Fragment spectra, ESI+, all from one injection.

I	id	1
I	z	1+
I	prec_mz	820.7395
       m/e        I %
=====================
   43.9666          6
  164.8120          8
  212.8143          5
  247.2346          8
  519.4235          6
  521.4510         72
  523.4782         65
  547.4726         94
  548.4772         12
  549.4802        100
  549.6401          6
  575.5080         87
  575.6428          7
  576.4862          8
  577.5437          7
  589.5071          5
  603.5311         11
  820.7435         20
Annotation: The ion is best explained as C51H98NO6+. Eluted at 10.1 min.
Annotated peaks: m/z 603.5311 C39H71O4+ | m/z 820.7435 precursor

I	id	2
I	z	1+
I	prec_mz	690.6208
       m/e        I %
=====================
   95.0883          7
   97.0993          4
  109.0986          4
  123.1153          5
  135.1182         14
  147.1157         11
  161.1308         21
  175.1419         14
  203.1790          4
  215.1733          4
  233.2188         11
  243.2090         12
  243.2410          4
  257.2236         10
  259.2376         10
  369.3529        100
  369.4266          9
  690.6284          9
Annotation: Lipid: CE 20:4 (C47H76O2, [M+NH4]+). Eluted at 10.3 min.
Annotated peaks: m/z 147.1157 C11H15+ | m/z 243.2090 C18H27+

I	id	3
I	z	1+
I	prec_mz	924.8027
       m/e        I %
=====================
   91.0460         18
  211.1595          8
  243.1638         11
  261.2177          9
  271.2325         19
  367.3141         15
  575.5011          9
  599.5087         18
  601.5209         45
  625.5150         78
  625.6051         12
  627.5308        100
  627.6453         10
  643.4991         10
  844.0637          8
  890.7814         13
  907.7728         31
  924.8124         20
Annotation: triacylglycerol; TG 56:6; C59H102O6; [M+NH4]+. Eluted at 10.4 min.
Annotated peaks: m/z 575.5011 C37H67O4+ | m/z 625.5150 C41H69O4+ | m/z 627.5308 C41H71O4+ | m/z 907.7728 C59H103O6+ loss of NH3

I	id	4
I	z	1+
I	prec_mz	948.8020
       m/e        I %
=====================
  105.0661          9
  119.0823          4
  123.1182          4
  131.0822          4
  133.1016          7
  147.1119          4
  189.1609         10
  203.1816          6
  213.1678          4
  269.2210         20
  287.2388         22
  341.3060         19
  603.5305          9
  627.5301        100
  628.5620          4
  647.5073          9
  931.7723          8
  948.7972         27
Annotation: Ion C61H106NO6+, likely [M+NH4]+ of C61H102O6; structure open. Class: Glycerolipids. Eluted at 10.4 min.
Annotated peaks: m/z 133.1016 C10H13+ | m/z 341.3060 C24H39N+• | m/z 603.5305 C39H71O4+ | m/z 627.5301 C41H71O4+ | m/z 931.7723 C61H103O6+ loss of NH3 | m/z 948.7972 precursor

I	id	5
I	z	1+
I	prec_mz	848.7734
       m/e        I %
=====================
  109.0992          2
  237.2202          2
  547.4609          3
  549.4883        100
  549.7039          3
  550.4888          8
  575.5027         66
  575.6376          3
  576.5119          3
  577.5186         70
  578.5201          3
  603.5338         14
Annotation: Level 3: TG 50:2 | C53H98O6 | [M+NH4]+. Only the total of carbons and double bonds is known. Eluted at 10.5 min.
Annotated peaks: m/z 575.5027 C37H67O4+ | m/z 577.5186 C37H69O4+ | m/z 603.5338 C39H71O4+

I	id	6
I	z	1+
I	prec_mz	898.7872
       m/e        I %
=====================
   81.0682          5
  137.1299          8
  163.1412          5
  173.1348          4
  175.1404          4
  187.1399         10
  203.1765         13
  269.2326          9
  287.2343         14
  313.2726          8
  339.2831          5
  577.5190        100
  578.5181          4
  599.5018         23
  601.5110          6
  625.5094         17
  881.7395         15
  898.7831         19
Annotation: The ion is C57H104NO6+. Class: Glycerolipids. Eluted at 10.5 min.
Annotated peaks: m/z 313.2726 C19H37O3+ | m/z 599.5018 C39H67O4+ | m/z 898.7831 precursor

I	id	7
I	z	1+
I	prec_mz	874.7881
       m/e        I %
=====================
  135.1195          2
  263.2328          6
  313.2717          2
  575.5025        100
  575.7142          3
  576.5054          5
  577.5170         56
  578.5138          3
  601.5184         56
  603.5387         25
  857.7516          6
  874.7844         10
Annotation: The ion is C55H104NO6+. Class: Glycerolipids. Eluted at 10.6 min.
Annotated peaks: m/z 575.5025 C37H67O4+ | m/z 577.5170 C37H69O4+ | m/z 601.5184 C39H69O4+ | m/z 874.7844 precursor

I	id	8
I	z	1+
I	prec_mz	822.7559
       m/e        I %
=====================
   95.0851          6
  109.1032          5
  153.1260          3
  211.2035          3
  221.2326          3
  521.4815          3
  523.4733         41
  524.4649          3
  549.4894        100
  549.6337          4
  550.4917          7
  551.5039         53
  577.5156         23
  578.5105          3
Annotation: [M+NH4]+ of TG 48:1, C51H96O6 (rule-based lipid annotation). Eluted at 10.6 min.
Annotated peaks: m/z 95.0851 C7H11+ | m/z 549.6337 C39H81+ | m/z 577.5156 C37H69O4+

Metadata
Sample origin: Canis lupus familiaris
Study design: Primary metabolites were profiled in dog gastrointestinal tract contents from four sites: duodenum, ileum, colon and rectum. Samples came from six dogs euthanized for unrelated reasons.
Material: ileum contents (pooled)
Method: LC-QTOF CSH column, positive mode, MS/MS
Data set: Metabolomics Workbench ST000328 - GNPS - Primary metabolites at different points along dog gastrointestinal tract (CSH chromatography)
